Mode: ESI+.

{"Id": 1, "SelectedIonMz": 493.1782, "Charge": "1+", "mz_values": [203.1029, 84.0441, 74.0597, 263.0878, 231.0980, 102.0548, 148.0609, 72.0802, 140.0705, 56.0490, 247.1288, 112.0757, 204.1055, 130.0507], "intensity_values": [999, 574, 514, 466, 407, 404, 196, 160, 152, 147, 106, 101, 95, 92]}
Likely formula C18H28N4O12 ([M+H]+, ion C18H29N4O12+). Likely class: Polypeptides. (p = 0.97). It comes off at 99 s.
Annotated peaks: 56.0490 C3H6N+ | 72.0802 C4H10N+ | 74.0597 C3H8NO+ | 84.0441 C4H6NO+ | 102.0548 C4H8NO2+ | 112.0757 C6H10NO+ | 130.0507 C5H8NO3+ | 140.0705 C7H10NO2+ | 148.0609 C5H10NO4+ | 203.1029 C8H15N2O4+ | 231.0980 C9H15N2O5+ | 247.1288 C10H19N2O5+ | 263.0878 C9H15N2O7+
Candidates for C18H28N4O12 [M+H]+, with the chance of each: CC(O)C(N)C(=O)NC(CCC(=O)O)C(=O)NC(CC(=O)O)C(=O)NC(CCC(=O)O)C(=O)O (in silico): 0.18 | none of these: 0.82

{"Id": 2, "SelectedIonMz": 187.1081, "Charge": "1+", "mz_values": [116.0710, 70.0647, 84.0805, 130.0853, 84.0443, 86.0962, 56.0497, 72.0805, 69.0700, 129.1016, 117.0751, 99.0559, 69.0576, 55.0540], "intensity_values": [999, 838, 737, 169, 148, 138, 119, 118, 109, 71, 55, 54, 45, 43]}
Composition C8H15N2O3+; not identified further. (p = 1.00). It comes off at 100 s.
Annotated peaks: 55.0540 C4H7+ | 56.0497 C3H6N+ | 69.0700 C5H9+ | 70.0647 C4H8N+ | 72.0805 C4H10N+ | 84.0443 C4H6NO+ | 84.0805 C5H10N+ | 86.0962 C5H12N+ | 99.0559 C4H7N2O+ | 116.0710 C5H10NO2+ | 129.1016 C6H13N2O+

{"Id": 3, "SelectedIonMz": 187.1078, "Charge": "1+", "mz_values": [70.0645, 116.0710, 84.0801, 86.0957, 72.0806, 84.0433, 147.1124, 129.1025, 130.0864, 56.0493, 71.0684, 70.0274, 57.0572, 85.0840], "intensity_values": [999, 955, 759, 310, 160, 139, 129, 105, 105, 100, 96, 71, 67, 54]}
Composition C8H15N2O3+; not identified further. Likely class: Carboxylic acids and derivatives. (p = 1.00). It comes off at 100 s.
Annotated peaks: 56.0493 C3H6N+ | 70.0645 C4H8N+ | 72.0806 C4H10N+ | 84.0801 C5H10N+ | 86.0957 C5H12N+ | 116.0710 C5H10NO2+ | 129.1025 C6H13N2O+ | 130.0864 C6H12NO2+

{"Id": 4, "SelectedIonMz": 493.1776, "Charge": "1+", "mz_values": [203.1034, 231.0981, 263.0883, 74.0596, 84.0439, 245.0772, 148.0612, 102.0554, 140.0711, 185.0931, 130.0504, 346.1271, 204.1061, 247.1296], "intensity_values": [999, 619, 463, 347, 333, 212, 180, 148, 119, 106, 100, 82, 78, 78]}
Likely formula C18H28N4O12 ([M+H]+, ion C18H29N4O12+). Likely class: Polypeptides. (p = 0.98). It comes off at 100 s.
Annotated peaks: 74.0596 C3H8NO+ | 84.0439 C4H6NO+ | 102.0554 C4H8NO2+ | 130.0504 C5H8NO3+ | 140.0711 C7H10NO2+ | 148.0612 C5H10NO4+ | 185.0931 C8H13N2O3+ | 203.1034 C8H15N2O4+ | 231.0981 C9H15N2O5+ | 245.0772 C9H13N2O6+ | 247.1296 C10H19N2O5+ | 263.0883 C9H15N2O7+
Candidates for C18H28N4O12 [M+H]+, with the chance of each: CC(O)C(N)C(=O)NC(CCC(=O)O)C(=O)NC(CC(=O)O)C(=O)NC(CCC(=O)O)C(=O)O (in silico): 0.18 | none of these: 0.82

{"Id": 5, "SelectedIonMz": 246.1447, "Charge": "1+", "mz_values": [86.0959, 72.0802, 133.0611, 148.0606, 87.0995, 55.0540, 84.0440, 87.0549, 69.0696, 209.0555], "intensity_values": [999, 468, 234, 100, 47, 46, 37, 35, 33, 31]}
Likely formula C10H19N3O4 ([M+H]+, ion C10H20N3O4+). Likely class: Carboxylic acids and derivatives. (p = 0.98). It comes off at 101 s.
Annotated peaks: 55.0540 C4H7+ | 72.0802 C4H10N+ | 86.0959 C5H12N+ | 133.0611 C4H9N2O3+ | 148.0606 C5H10NO4+
Candidates for C10H19N3O4 [M+H]+, with the chance of each: Ile-Asn, CCC(C)C(N)C(=O)NC(CC(N)=O)C(=O)O: 0.30 | leucylasparagine, CC(C)CC(N)C(=O)NC(CC(N)=O)C(=O)O: 0.10 | none of these: 0.60

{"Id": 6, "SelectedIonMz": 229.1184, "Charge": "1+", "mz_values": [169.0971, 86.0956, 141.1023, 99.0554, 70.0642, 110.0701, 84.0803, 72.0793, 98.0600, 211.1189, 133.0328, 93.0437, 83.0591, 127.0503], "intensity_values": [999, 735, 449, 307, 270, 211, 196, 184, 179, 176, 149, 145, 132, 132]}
Composition C10H17N2O4+; not identified further. Likely class: Carboxylic acids and derivatives. (p = 0.95). It comes off at 103 s.
Annotated peaks: 70.0642 C4H8N+ | 84.0803 C5H10N+ | 86.0956 C5H12N+ | 98.0600 C5H8NO+ | 99.0554 C4H7N2O+ | 127.0503 C5H7N2O2+ | 141.1023 C7H13N2O+ | 169.0971 C8H13N2O2+

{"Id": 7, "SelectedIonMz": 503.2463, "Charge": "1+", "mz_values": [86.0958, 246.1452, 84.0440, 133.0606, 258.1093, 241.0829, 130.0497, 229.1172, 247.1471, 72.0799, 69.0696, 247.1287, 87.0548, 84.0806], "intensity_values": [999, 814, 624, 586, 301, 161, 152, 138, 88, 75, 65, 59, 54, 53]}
Composition C20H35N6O9+; not identified further. (p = 1.00). It comes off at 103 s.
Annotated peaks: 69.0696 C5H9+ | 72.0799 C4H10N+ | 84.0440 C4H6NO+ | 84.0806 C5H10N+ | 86.0958 C5H12N+ | 87.0548 C3H7N2O+ | 130.0497 C5H8NO3+ | 133.0606 C4H9N2O3+ | 229.1172 C8H15N5O3+• | 246.1452 C10H20N3O4+ | 247.1287 C10H19N2O5+ | 258.1093 C10H16N3O5+

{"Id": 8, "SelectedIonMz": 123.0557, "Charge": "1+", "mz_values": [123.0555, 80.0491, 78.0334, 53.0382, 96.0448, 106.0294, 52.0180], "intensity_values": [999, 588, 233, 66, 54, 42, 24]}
Level 2: Nicotinamide | C6H6N2O | [M+H]+ | N=C(O)c1cccnc1. Compound class: Organoheterocyclic compounds / Pyridines and derivatives. It comes off at 104 s.
Annotated peaks: 52.0180 C3H2N+ | 53.0382 C4H5+ | 78.0334 C5H4N+ | 80.0491 C5H6N+ | 96.0448 C5H6NO+ | 106.0294 C6H4NO+ | 123.0555 C6H7N2O+ precursor

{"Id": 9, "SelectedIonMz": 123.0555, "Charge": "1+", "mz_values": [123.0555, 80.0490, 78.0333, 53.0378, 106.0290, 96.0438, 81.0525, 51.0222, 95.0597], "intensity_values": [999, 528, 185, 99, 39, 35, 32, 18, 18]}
Level 2: Nicotinamide | C6H6N2O | [M+H]+ | N=C(O)c1cccnc1. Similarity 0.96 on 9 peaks. It comes off at 105 s.
Annotated peaks: 51.0222 C4H3+ | 53.0378 C4H5+ | 78.0333 C5H4N+ | 80.0490 C5H6N+ | 95.0597 C5H7N2+ | 96.0438 C5H6NO+ | 106.0290 C6H4NO+ | 123.0555 C6H7N2O+ precursor

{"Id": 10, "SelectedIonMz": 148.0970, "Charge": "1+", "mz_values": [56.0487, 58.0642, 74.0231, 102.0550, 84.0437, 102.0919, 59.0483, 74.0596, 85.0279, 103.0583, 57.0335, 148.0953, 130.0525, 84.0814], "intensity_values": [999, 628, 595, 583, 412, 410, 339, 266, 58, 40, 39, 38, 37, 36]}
Composition C6H14NO3+; not identified further. Likely class: Carboxylic acids and derivatives. (p = 1.00). It comes off at 106 s.
Annotated peaks: 56.0487 C3H6N+ | 58.0642 C3H8N+ | 59.0483 C3H7O+ | 74.0231 C2H4NO2+ | 74.0596 C3H8NO+ | 84.0437 C4H6NO+ | 85.0279 C4H5O2+ | 102.0550 C4H8NO2+ | 102.0919 C5H12NO+ | 148.0953 C6H14NO3+ precursor

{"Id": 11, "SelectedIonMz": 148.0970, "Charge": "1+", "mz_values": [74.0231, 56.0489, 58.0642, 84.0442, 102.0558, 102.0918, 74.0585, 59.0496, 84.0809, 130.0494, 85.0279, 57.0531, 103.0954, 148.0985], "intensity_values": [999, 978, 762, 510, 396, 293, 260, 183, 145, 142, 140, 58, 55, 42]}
Composition C6H14NO3+; not identified further. (p = 1.00). It comes off at 106 s.
Annotated peaks: 56.0489 C3H6N+ | 59.0496 C3H7O+ | 74.0231 C2H4NO2+ | 84.0442 C4H6NO+ | 84.0809 C5H10N+ | 85.0279 C4H5O2+ | 102.0558 C4H8NO2+ | 102.0918 C5H12NO+ | 148.0985 C6H14NO3+ precursor

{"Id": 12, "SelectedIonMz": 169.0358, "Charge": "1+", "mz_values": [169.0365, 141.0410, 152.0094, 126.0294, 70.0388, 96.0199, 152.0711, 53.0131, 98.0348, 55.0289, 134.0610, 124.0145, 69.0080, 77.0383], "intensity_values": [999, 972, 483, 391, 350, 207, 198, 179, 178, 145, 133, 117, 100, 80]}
Tentative: Uric acid (C5H4N4O3, [M+H]+), O=c1[nH]c(=O)c2[nH]c(=O)[nH]c2[nH]1, or a close isomer. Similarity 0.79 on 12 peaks. It comes off at 106 s.
Annotated peaks: 55.0289 C2H3N2+ | 69.0080 C2HN2O+ | 96.0199 C3H2N3O+ | 98.0348 C3H4N3O+ | 124.0145 C4H2N3O2+ | 126.0294 C4H4N3O2+ | 141.0410 C4H5N4O2+ | 169.0365 C5H5N4O3+ precursor

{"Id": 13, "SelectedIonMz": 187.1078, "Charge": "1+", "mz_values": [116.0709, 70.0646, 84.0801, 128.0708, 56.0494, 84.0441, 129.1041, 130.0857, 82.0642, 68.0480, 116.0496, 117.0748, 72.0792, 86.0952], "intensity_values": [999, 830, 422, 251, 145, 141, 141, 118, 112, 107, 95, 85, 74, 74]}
Likely formula C8H14N2O3 ([M+H]+, ion C8H15N2O3+). Likely class: Carboxylic acids and derivatives. (p = 0.91). It comes off at 108 s.
Annotated peaks: 56.0494 C3H6N+ | 70.0646 C4H8N+ | 84.0441 C4H6NO+ | 84.0801 C5H10N+ | 116.0496 C8H6N+ | 116.0709 C5H10NO2+ | 128.0708 C6H10NO2+ | 130.0857 C6H12NO2+
Candidates for C8H14N2O3 [M+H]+, with the chance of each: Alanyl-proline, CC(N)C(=O)N1CCCC1C(=O)O: 0.46 | none of these: 0.54

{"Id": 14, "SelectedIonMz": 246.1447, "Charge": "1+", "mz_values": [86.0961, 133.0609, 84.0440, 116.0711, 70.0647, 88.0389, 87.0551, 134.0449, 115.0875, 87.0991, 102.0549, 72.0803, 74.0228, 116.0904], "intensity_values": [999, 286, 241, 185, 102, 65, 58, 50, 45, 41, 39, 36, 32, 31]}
Likely formula C10H19N3O4 ([M+H]+, ion C10H20N3O4+). Likely class: Carboxylic acids and derivatives. (p = 0.98). It comes off at 108 s.
Annotated peaks: 70.0647 C4H8N+ | 84.0440 C4H6NO+ | 86.0961 C5H12N+ | 87.0551 C3H7N2O+ | 88.0389 C3H6NO2+ | 115.0875 C5H11N2O+ | 116.0711 C5H10NO2+ | 133.0609 C4H9N2O3+ | 134.0449 C4H8NO4+
Candidates for C10H19N3O4 [M+H]+, with the chance of each: Ile-Asn, CCC(C)C(N)C(=O)NC(CC(N)=O)C(=O)O: 0.30 | leucylasparagine, CC(C)CC(N)C(=O)NC(CC(N)=O)C(=O)O: 0.10 | none of these: 0.60

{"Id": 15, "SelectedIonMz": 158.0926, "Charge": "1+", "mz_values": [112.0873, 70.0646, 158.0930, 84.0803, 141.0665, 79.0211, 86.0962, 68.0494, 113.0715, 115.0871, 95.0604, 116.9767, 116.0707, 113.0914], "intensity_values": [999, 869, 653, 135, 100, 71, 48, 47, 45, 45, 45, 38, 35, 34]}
Likely formula C6H11N3O2 ([M+H]+, ion C6H12N3O2+). Likely class: Carboxylic acids and derivatives. (p = 0.96). It comes off at 109 s.
Annotated peaks: 68.0494 C4H6N+ | 70.0646 C4H8N+ | 84.0803 C5H10N+ | 86.0962 C5H12N+ | 95.0604 C5H7N2+ | 112.0873 C5H10N3+ | 113.0715 C5H9N2O+ | 115.0871 C5H11N2O+ | 141.0665 C6H9N2O2+ | 158.0930 C6H12N3O2+ precursor
Candidates for C6H11N3O2 [M+H]+, with the chance of each: 2-amino-5-(cyanoamino)pentanoic acid, N#CNCCCC(N)C(=O)O: 0.30 | NC1=NCCCC(C(=O)O)N1: 0.23 | 2-amino-2-(propyliminomethylimino)acetic acid, CCCN=CN=C(N)C(=O)O: 0.04 | none of these: 0.43

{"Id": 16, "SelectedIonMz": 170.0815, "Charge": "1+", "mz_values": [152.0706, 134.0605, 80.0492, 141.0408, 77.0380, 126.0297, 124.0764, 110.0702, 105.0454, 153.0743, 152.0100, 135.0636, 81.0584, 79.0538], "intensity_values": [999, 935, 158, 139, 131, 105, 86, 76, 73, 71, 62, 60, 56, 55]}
Likely formula C8H11NO3 ([M+H]+, ion C8H12NO3+). (p = 0.99). It comes off at 109 s.
Annotated peaks: 77.0380 C6H5+ | 79.0538 C6H7+ | 80.0492 C5H6N+ | 124.0764 C7H10NO+ | 134.0605 C8H8NO+ | 152.0706 C8H10NO2+
Candidates for C8H11NO3 [M+H]+, with the chance of each: pyridoxine, Cc1ncc(CO)c(CO)c1O: 0.49 | 5,6-bis(hydroxymethyl)-2-methylpyridin-3-ol, Cc1nc(CO)c(CO)cc1O: 0.08 | 2,5-bis(hydroxymethyl)-4-methylpyridin-3-ol, Cc1c(CO)cnc(CO)c1O: 0.04 | 3,5-bis(hydroxymethyl)-6-methyl-1H-pyridin-2-one, Cc1[nH]c(=O)c(CO)cc1CO: 0.04 | [4,5-bis(hydroxymethyl)-3-pyridinyl]methanol, OCc1cncc(CO)c1CO: 0.04 | none of these: 0.31

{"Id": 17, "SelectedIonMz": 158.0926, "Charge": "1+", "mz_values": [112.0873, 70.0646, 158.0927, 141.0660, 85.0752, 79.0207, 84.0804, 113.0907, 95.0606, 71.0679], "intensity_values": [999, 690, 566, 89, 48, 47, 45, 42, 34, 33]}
Likely formula C6H11N3O2 ([M+H]+, ion C6H12N3O2+). Likely class: Carboxylic acids and derivatives. (p = 0.97). It comes off at 109 s.
Annotated peaks: 70.0646 C4H8N+ | 84.0804 C5H10N+ | 85.0752 C4H9N2+ | 112.0873 C5H10N3+ | 141.0660 C6H9N2O2+ | 158.0927 C6H12N3O2+ precursor
Candidates for C6H11N3O2 [M+H]+, with the chance of each: 2-amino-5-(cyanoamino)pentanoic acid, N#CNCCCC(N)C(=O)O: 0.30 | NC1=NCCCC(C(=O)O)N1: 0.23 | 2-amino-2-(propyliminomethylimino)acetic acid, CCCN=CN=C(N)C(=O)O: 0.04 | none of these: 0.43

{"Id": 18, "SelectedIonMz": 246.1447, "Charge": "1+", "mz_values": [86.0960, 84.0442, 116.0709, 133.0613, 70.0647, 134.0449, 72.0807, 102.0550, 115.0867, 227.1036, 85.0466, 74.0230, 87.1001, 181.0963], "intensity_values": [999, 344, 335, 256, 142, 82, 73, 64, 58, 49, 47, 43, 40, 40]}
Likely formula C10H19N3O4 ([M+H]+, ion C10H20N3O4+). Likely class: Carboxylic acids and derivatives. (p = 0.97). It comes off at 109 s.
Annotated peaks: 70.0647 C4H8N+ | 72.0807 C4H10N+ | 74.0230 C2H4NO2+ | 84.0442 C4H6NO+ | 86.0960 C5H12N+ | 102.0550 C4H8NO2+ | 115.0867 C5H11N2O+ | 116.0709 C5H10NO2+ | 133.0613 C4H9N2O3+ | 134.0449 C4H8NO4+
Candidates for C10H19N3O4 [M+H]+, with the chance of each: Ile-Asn, CCC(C)C(N)C(=O)NC(CC(N)=O)C(=O)O: 0.30 | leucylasparagine, CC(C)CC(N)C(=O)NC(CC(N)=O)C(=O)O: 0.10 | none of these: 0.60

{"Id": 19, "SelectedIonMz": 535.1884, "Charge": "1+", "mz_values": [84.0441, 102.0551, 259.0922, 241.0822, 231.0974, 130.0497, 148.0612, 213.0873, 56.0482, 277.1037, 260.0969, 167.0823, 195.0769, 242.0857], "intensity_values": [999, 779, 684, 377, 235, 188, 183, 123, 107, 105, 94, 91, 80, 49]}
Likely formula C20H30N4O13 ([M+H]+, ion C20H31N4O13+). (p = 1.00). It comes off at 110 s.
Annotated peaks: 84.0441 C4H6NO+ | 102.0551 C4H8NO2+ | 130.0497 C5H8NO3+ | 148.0612 C5H10NO4+ | 167.0823 C8H11N2O2+ | 195.0769 C9H11N2O3+ | 213.0873 C9H13N2O4+ | 231.0974 C9H15N2O5+ | 241.0822 C10H13N2O5+ | 259.0922 C10H15N2O6+ | 277.1037 C10H17N2O7+
Candidates for C20H30N4O13 [M+H]+, with the chance of each: NC(CCC(=O)O)C(=O)NC(CCC(=O)O)C(=O)NC(CCC(=O)O)C(=O)NC(CCC(=O)O)C(=O)O (in silico): 0.12 | NC(CCC(=O)NC(CCC(=O)O)C(=O)NC(CCC(=O)NC(CCC(=O)O)C(=O)O)C(=O)O)C(=O)O: 0.06 | NC(CCC(=O)O)C(=O)NC(CCC(=O)NC(CCC(=O)NC(CCC(=O)O)C(=O)O)C(=O)O)C(=O)O: 0.03 | none of these: 0.79

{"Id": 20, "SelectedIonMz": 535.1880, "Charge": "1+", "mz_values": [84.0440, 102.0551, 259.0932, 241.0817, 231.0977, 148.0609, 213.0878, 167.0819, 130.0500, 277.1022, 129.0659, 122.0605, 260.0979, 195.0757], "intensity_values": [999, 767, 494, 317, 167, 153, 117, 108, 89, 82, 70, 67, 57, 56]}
Likely formula C20H30N4O13 ([M+H]+, ion C20H31N4O13+). (p = 1.00). It comes off at 110 s.
Annotated peaks: 84.0440 C4H6NO+ | 102.0551 C4H8NO2+ | 122.0605 C7H8NO+ | 129.0659 C5H9N2O2+ | 130.0500 C5H8NO3+ | 148.0609 C5H10NO4+ | 167.0819 C8H11N2O2+ | 195.0757 C9H11N2O3+ | 213.0878 C9H13N2O4+ | 231.0977 C9H15N2O5+ | 241.0817 C10H13N2O5+ | 259.0932 C10H15N2O6+ | 277.1022 C10H17N2O7+
Candidates for C20H30N4O13 [M+H]+, with the chance of each: NC(CCC(=O)O)C(=O)NC(CCC(=O)O)C(=O)NC(CCC(=O)O)C(=O)NC(CCC(=O)O)C(=O)O (in silico): 0.12 | NC(CCC(=O)NC(CCC(=O)O)C(=O)NC(CCC(=O)NC(CCC(=O)O)C(=O)O)C(=O)O)C(=O)O: 0.06 | NC(CCC(=O)O)C(=O)NC(CCC(=O)NC(CCC(=O)NC(CCC(=O)O)C(=O)O)C(=O)O)C(=O)O: 0.03 | none of these: 0.79

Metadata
Source: Pseudomonas aeruginosa
Instrument: timsTOF Pro
Preparation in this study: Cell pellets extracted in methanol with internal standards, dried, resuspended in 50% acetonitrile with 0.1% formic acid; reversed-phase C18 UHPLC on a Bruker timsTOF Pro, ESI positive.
Sample metadata: time: grown to OD600 about 2; strain: isolate F2165; medium: LB medium; material: bacterial cell pellet; method: reversed-phase C18 LC-MS, ESI positive, timsTOF Pro; extract: methanol
Project: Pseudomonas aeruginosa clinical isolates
